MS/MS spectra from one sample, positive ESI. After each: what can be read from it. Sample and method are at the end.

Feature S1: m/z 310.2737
292.2635:31[C19H34NO+] 109.1010:20[C8H13+] 105.0697:23[C8H9+] 96.0556:21 95.0852:57[C7H11+] 93.0699:24[C7H9+] 86.0598:32[C4H8NO+] 81.0700:100[C6H9+] 69.0701:20[C5H9+] 67.0546:34[C5H7+]
Which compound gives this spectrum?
Composition C19H36NO2+; not identified further. Confidence 1.00. It comes off at 346 s.

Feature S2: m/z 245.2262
245.2263:100[C18H29+ precursor] 175.1480:26[C13H19+] 163.1480:42[C12H19+] 161.1324:27[C12H17+] 149.1324:38[C11H17+] 121.1011:48[C9H13+] 107.0854:27[C8H11+] 95.0855:36[C7H11+] 93.0699:33[C7H9+] 81.0700:34[C6H9+]
What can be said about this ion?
Composition C18H29+; not identified further. Confidence 1.00. It comes off at 351 s.

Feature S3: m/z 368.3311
368.3308:85[C26H42N+ precursor] 131.0854:62[C10H11+] 119.0854:53[C9H11+] 105.0698:72[C8H9+] 95.0854:84[C7H11+] 93.0698:87[C7H9+] 91.0542:87[C7H7+] 81.0700:100[C6H9+] 79.0544:79[C6H7+] 67.0545:83[C5H7+]
Annotation?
Best ion formula, uncertain: C26H42N+. Confidence 0.68. It comes off at 353 s.

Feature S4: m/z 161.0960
161.0960:100[C11H13O+ precursor] 143.0854:18[C11H11+] 133.1010:16[C10H13+] 128.0619:5[C10H8+•] 119.0854:17[C9H11+] 117.0698:30[C9H9+] 105.0698:30[C8H9+] 91.0542:41[C7H7+] 79.0544:6[C6H7+] 67.0545:6[C5H7+]
Best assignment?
Composition C11H13O+; not identified further. May be an in-source fragment. Confidence 1.00. It comes off at 348 s.

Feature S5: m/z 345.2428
345.2416:100[C22H33O3+ precursor] 327.2320:81[C22H31O2+] 131.0855:67[C10H11+] 129.0699:51[C10H9+] 119.0856:50[C9H11+] 117.0699:79[C9H9+] 105.0699:46[C8H9+] 91.0543:50[C7H7+] 81.0701:45[C6H9+] 67.0546:58[C5H7+]
What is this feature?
Composition C22H33O3+; not identified further. Confidence 1.00. It comes off at 322 s.

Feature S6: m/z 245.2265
245.2265:100[C18H29+ precursor] 175.1481:31[C13H19+] 161.1325:30[C12H17+] 147.1168:24[C11H15+] 133.1012:24[C10H13+] 121.1012:24[C9H13+] 119.0855:17[C9H11+] 95.0856:25[C7H11+] 93.0699:22[C7H9+] 81.0701:21[C6H9+]
Best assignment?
Composition C18H29+; not identified further. Confidence 1.00. It comes off at 328 s.

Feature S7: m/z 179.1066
179.1066:46[C11H15O2+ precursor] 161.0959:26[C11H13O+] 133.1011:37[C10H13+] 119.0855:100[C9H11+] 117.0698:15[C9H9+] 105.0698:29[C8H9+] 91.0542:55[C7H7+] 81.0700:16[C6H9+] 79.0544:23[C6H7+] 67.0545:16[C5H7+]
Best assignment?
Ion C11H15O2+, likely [M+H]+ of C11H14O2; structure open. Confidence 0.75. It comes off at 335 s.

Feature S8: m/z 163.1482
163.1481:100[C12H19+ precursor] 135.1167:9[C10H15+] 121.1011:62[C9H13+] 107.0855:49[C8H11+] 95.0855:71[C7H11+] 93.0699:33[C7H9+] 83.0856:8[C6H11+] 81.0700:77[C6H9+] 79.0544:21[C6H7+] 67.0546:21[C5H7+]
Which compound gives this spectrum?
Composition C12H19+; not identified further. Confidence 0.99. It comes off at 328 s.

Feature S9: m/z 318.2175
318.2179:100[C18H28N3O2+ precursor] 135.1166:21[C10H15+] 128.0453:38[C4H6N3O2+] 109.1012:38[C8H13+] 107.0854:22[C8H11+] 95.0855:59[C7H11+] 93.0699:34[C7H9+] 81.0700:52[C6H9+] 79.0544:20[C6H7+] 67.0545:35[C5H7+]
Best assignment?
Precursor ion composition C18H28N3O2+; no structure assigned. It comes off at 356 s.

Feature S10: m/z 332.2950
314.2841:100[C22H36N+] 145.1012:60[C11H13+] 131.0855:79[C10H11+] 117.0699:64[C9H9+] 105.0699:61[C8H9+] 93.0699:67[C7H9+] 91.0543:88[C7H7+] 81.0701:82[C6H9+] 79.0544:79[C6H7+] 67.0546:78[C5H7+]
What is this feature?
Composition C22H38NO+; not identified further. Confidence 0.99. It comes off at 319 s.

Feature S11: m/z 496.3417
496.3402:100[C31H46NO4+ precursor] 436.3209:99[C29H42NO2+] 284.1640:23[C18H22NO2+] 216.1020:28[C13H14NO2+] 192.1019:23[C11H14NO2+] 180.1019:25[C10H14NO2+] 178.0863:23[C10H12NO2+] 166.0862:74[C9H12NO2+] 152.0706:32[C8H10NO2+] 95.0855:20[C7H11+]
Which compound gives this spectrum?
Composition C31H46NO4+; not identified further. Confidence 0.99. It comes off at 337 s.

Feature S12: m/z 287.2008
287.2008:100[C19H27O2+ precursor] 173.1324:13[C13H17+] 159.1168:20[C12H15+] 145.1012:14[C11H13+] 131.0854:31[C10H11+] 117.0698:29[C9H9+] 93.0699:12[C7H9+] 91.0542:16[C7H7+] 81.0700:18[C6H9+] 79.0544:13[C6H7+]
Which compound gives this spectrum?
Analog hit: FA 20:5;O | [M+H-H2O]+ | delta -14.0157 | -CH2. That gives C19H27O2+. The formula is firmer than the structure. It comes off at 330 s.

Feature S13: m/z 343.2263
343.2274:100[C22H31O3+ precursor] 325.2159:63[C22H29O2+] 131.0854:46[C10H11+] 105.0699:50[C8H9+] 95.0855:49[C7H11+] 93.0698:63[C7H9+] 91.0542:56[C7H7+] 81.0700:68[C6H9+] 79.0544:51[C6H7+] 67.0545:68[C5H7+]
What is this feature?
Composition C22H31O3+; not identified further. Confidence 1.00. It comes off at 361 s.

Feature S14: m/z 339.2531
321.2423:100[C20H33O3+] 303.2317:41[C20H31O2+] 275.2370:16[C19H31O+] 265.2525:8[C18H33O+] 251.2005:14[C16H27O2+] 151.1117:38[C10H15O+] 109.1012:9[C8H13+] 95.0855:9[C7H11+] 81.0700:8[C6H9+] 71.0494:9[C4H7O+]
Identity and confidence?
Ion C20H35O4+, likely [M+H]+ of C20H34O4; structure open. Confidence 0.80. It comes off at 345 s.

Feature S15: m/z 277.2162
277.2161:86[C18H29O2+ precursor] 149.1324:41[C11H17+] 135.1167:83[C10H15+] 121.1011:74[C9H13+] 107.0855:67[C8H11+] 95.0855:31[C7H11+] 93.0699:100[C7H9+] 81.0700:36[C6H9+] 79.0544:57[C6H7+] 67.0545:26[C5H7+]
What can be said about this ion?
Composition C18H29O2+; not identified further. Confidence 1.00. It comes off at 362 s.

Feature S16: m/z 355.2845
263.2371:45[C18H31O+] 109.1012:52[C8H13+] 95.0856:78[C7H11+] 93.0699:52[C7H9+] 91.0543:42[C7H7+] 81.0701:100[C6H9+] 79.0544:42[C6H7+] 71.0858:46[C5H11+] 69.0702:44[C5H9+] 67.0546:90[C5H7+]
Annotation?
Ion C21H39O4+, likely [M+H]+ of C21H38O4; structure open. Likely class: Fatty Acyls. Confidence 0.90. It comes off at 319 s.

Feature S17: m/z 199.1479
199.1480:83[C15H19+ precursor] 157.1012:11[C12H13+] 143.0854:7[C11H11+] 129.0698:100[C10H9+] 121.1011:5[C9H13+] 95.0855:6[C7H11+] 93.0698:5[C7H9+] 81.0700:8[C6H9+] 79.0544:5[C6H7+] 67.0545:5[C5H7+]
Annotation?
Composition C15H19+; not identified further. Confidence 0.99. It comes off at 333 s.

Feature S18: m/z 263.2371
263.2368:100[C18H31O+ precursor] 245.2265:46[C18H29+] 109.1012:35[C8H13+] 107.0855:29[C8H11+] 95.0856:67[C7H11+] 93.0699:38[C7H9+] 81.0701:74[C6H9+] 71.0858:33[C5H11+] 69.0702:35[C5H9+] 67.0546:50[C5H7+]
What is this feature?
Composition C18H31O+; not identified further. Likely class: Fatty Acyls. Confidence 1.00. It comes off at 329 s.

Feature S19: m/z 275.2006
275.2019:99[C18H27O2+ precursor] 257.1901:43[C18H25O+] 173.1325:100[C13H17+] 159.1169:41[C12H15+] 157.1012:33[C12H13+] 145.1012:28[C11H13+] 133.1012:35[C10H13+] 131.0856:31[C10H11+] 121.1012:28[C9H13+] 119.0856:30[C9H11+]
What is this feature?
Composition C18H27O2+; not identified further. Likely class: Prenol lipids. Confidence 1.00. It comes off at 318 s.

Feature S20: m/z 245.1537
245.1539:100[C16H21O2+ precursor] 175.1481:94[C13H19+] 161.1324:91[C12H17+] 147.1168:77[C11H15+] 133.1011:76[C10H13+] 121.1012:79[C9H13+] 117.0698:68[C9H9+] 95.0856:85[C7H11+] 93.0699:73[C7H9+] 81.0701:76[C6H9+]
Annotation?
Composition C16H21O2+; not identified further. Confidence 1.00. It comes off at 328 s.

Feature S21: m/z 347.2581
347.2579:53[C22H35O3+ precursor] 329.2473:83[C22H33O2+] 145.1010:44[C11H13+] 131.0854:78[C10H11+] 119.0854:39[C9H11+] 117.0698:100[C9H9+] 95.0854:39[C7H11+] 91.0542:51[C7H7+] 81.0700:41[C6H9+] 71.0857:39[C5H11+]
What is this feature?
Composition C22H35O3+; not identified further. Confidence 1.00. It comes off at 347 s.

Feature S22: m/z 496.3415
496.3403:95[C31H46NO4+ precursor] 436.3207:100[C29H42NO2+] 284.1641:21[C18H22NO2+] 216.1020:33[C13H14NO2+] 192.1016:22[C11H14NO2+] 180.1018:25[C10H14NO2+] 178.0861:20[C10H12NO2+] 166.0862:72[C9H12NO2+] 152.0706:31[C8H10NO2+] 95.0854:20[C7H11+]
What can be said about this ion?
Composition C31H46NO4+; not identified further. Confidence 0.99. It comes off at 360 s.

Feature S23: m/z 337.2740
337.2735:64[C21H37O3+ precursor] 245.2265:43[C18H29+] 121.1012:34[C9H13+] 109.1012:54[C8H13+] 107.0855:44[C8H11+] 95.0856:99[C7H11+] 93.0700:53[C7H9+] 81.0701:100[C6H9+] 69.0702:38[C5H9+] 67.0546:60[C5H7+]
Best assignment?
Composition C21H37O3+; not identified further. Confidence 1.00. It comes off at 320 s.

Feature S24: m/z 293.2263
293.2269:100[C22H29+ precursor] 251.1794:10[C19H23+] 223.1483:16[C17H19+] 211.1482:16[C16H19+] 209.1327:11[C16H17+] 197.1326:9[C15H17+] 181.1012:7[C14H13+] 169.1012:10[C13H13+] 95.0855:7[C7H11+] 81.0700:7[C6H9+]
Best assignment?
The ion is best explained as C22H29+. It comes off at 316 s.

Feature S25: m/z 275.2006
275.2005:100[C18H27O2+ precursor] 173.1324:19[C13H17+] 147.1167:17[C11H15+] 145.1011:15[C11H13+] 133.1011:19[C10H13+] 119.0855:22[C9H11+] 105.0698:20[C8H9+] 95.0855:17[C7H11+] 91.0542:34[C7H7+] 81.0700:17[C6H9+]
Identity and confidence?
Composition C18H27O2+; not identified further. Likely class: Fatty Acyls. Confidence 1.00. It comes off at 342 s.

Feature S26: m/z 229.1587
229.1586:100[C16H21O+ precursor] 211.1479:28[C16H19+] 169.1010:23[C13H13+] 155.0853:14[C12H11+] 145.1010:13[C11H13+] 143.0854:21[C11H11+] 131.0854:22[C10H11+] 129.0697:30[C10H9+] 117.0698:60[C9H9+] 81.0700:12[C6H9+]
What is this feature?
Composition C16H21O+; not identified further. Confidence 1.00. It comes off at 347 s.

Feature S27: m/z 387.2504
387.2503:100[C22H36NaO4+ precursor] 369.2397:85[C22H34NaO3+] 351.2292:24 219.0991:36[C11H16NaO3+]
Identity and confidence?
Composition C22H36NaO4+; not identified further. Confidence 0.99. It comes off at 347 s.
Candidates for C22H36O4 [M+Na]+, with the chance of each: Ciprostene (calcium salt), CCCCCC(O)C=CC1C(O)CC2(C)CC(=CCCCC(=O)O)CC12, p=0.14; not listed, p=0.86

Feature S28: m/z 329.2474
329.2473:88[C22H33O2+ precursor] 187.1478:16[C14H19+] 145.1010:28[C11H13+] 143.0855:19[C11H11+] 131.0854:70[C10H11+] 129.0697:16[C10H9+] 117.0698:100[C9H9+] 93.0698:17[C7H9+] 81.0700:16[C6H9+] 67.0545:17[C5H7+]
What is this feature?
Composition C22H33O2+; not identified further. Confidence 1.00. It comes off at 349 s.

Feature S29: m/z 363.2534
341.1357:98 257.1033:70 133.0647:62[C9H9O+] 105.0699:68[C8H9+] 95.0856:62[C7H11+] 93.0699:75[C7H9+] 91.0543:92[C7H7+] 81.0701:85[C6H9+] 79.0544:79[C6H7+] 67.0546:100[C5H7+]
Which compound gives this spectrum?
Composition C22H35O4+; not identified further. Confidence 1.00. It comes off at 322 s.

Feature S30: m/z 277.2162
277.2156:100[C18H29O2+ precursor] 135.1167:26[C10H15+] 135.0803:39[C9H11O+] 121.1011:24[C9H13+] 111.0804:24[C7H11O+] 107.0855:31[C8H11+] 95.0855:23[C7H11+] 93.0699:45[C7H9+] 81.0700:30[C6H9+] 79.0544:22[C6H7+]
What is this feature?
Composition C18H29O2+; not identified further. Confidence 1.00. It comes off at 339 s.

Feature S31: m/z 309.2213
309.2210:100[C22H29O+ precursor] 291.2106:40[C22H27+] 225.1636:16[C17H21+] 221.1323:18[C17H17+] 211.1480:28[C16H19+] 209.1324:18[C16H17+] 197.1323:31[C15H17+] 183.1167:15[C14H15+] 169.1011:27[C13H13+] 155.0854:20[C12H11+]
Best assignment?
Composition C22H29O+; not identified further. Confidence 0.92. It comes off at 332 s.

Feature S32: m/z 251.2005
251.2014:30[C16H27O2+ precursor] 135.1167:12[C10H15+] 123.1167:33[C9H15+] 121.1011:12[C9H13+] 109.1011:90[C8H13+] 107.0854:11[C8H11+] 95.0855:100[C7H11+] 93.0699:13[C7H9+] 81.0700:90[C6H9+] 67.0545:86[C5H7+]
Which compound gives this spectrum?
Composition C16H27O2+; not identified further. Likely class: Fatty Acyls. Confidence 1.00. It comes off at 339 s.

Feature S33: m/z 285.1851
285.1852:100[C19H25O2+ precursor] 267.1743:19[C19H23O+] 249.1637:12[C19H21+] 225.1638:18[C17H21+] 171.1168:16[C13H15+] 157.1013:15[C12H13+] 143.0855:15[C11H11+] 129.0698:14[C10H9+] 117.0699:17[C9H9+] 91.0542:10[C7H7+]
Identity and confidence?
Composition C19H25O2+; not identified further. May be an in-source fragment. Confidence 1.00. It comes off at 320 s.

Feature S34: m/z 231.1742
231.1742:100[C16H23O+ precursor] 213.1635:21[C16H21+] 203.1793:11[C15H23+] 175.1116:28[C12H15O+] 171.1168:11[C13H15+] 161.0959:41[C11H13O+] 157.1012:9[C12H13+] 147.1166:10[C11H15+] 121.1011:12[C9H13+] 119.0855:9[C9H11+]
Annotation?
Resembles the [M+H]+ spectrum of Nootkatone (C=C(C)C1CCC2=CC(=O)CC(C)C2(C)C1, m/z 219.1743); the precursor differs by +C. Likely C16H22O, observed as [M+H]+. The formula is firmer than the structure. It comes off at 351 s.

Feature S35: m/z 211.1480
211.1480:100[C16H19+ precursor] 183.1168:9[C14H15+] 169.1011:38[C13H13+] 155.0854:13[C12H11+] 143.0854:17[C11H11+] 141.0697:11[C11H9+] 129.0698:24[C10H9+] 117.0698:8[C9H9+] 95.0855:7[C7H11+] 81.0700:9[C6H9+]
What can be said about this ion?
Composition C16H19+; not identified further. Confidence 0.99. It comes off at 332 s.

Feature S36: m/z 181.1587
181.1585:62[C12H21O+ precursor] 163.1480:70[C12H19+] 121.1011:70[C9H13+] 107.0855:46[C8H11+] 95.0855:77[C7H11+] 93.0699:41[C7H9+] 83.0856:61[C6H11+] 81.0700:100[C6H9+] 69.0702:38[C5H9+] 67.0545:41[C5H7+]
Identity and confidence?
Composition C12H21O+; not identified further. Confidence 1.00. It comes off at 335 s.

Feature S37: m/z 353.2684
353.2684:69[C21H37O4+ precursor] 279.2317:13[C18H31O2+] 261.2212:8[C18H29O+] 177.1273:15[C12H17O+] 151.1117:100[C10H15O+] 149.0960:9[C10H13O+] 107.0855:5[C8H11+] 95.0855:5[C7H11+] 81.0700:12[C6H9+] 67.0545:7[C5H7+]
Annotation?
Composition C21H37O4+; not identified further. Confidence 1.00. It comes off at 335 s.

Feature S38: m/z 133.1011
133.1011:86[C10H13+ precursor] 131.0855:6 105.0698:87[C8H9+] 91.0542:100[C7H7+] 79.0544:7[C6H7+] 67.0545:10[C5H7+]
Which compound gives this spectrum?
Composition C10H13+; not identified further. Confidence 1.00. It comes off at 349 s.

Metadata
Source given for the study: environmental samples
Instrument: Q Exactive
Method: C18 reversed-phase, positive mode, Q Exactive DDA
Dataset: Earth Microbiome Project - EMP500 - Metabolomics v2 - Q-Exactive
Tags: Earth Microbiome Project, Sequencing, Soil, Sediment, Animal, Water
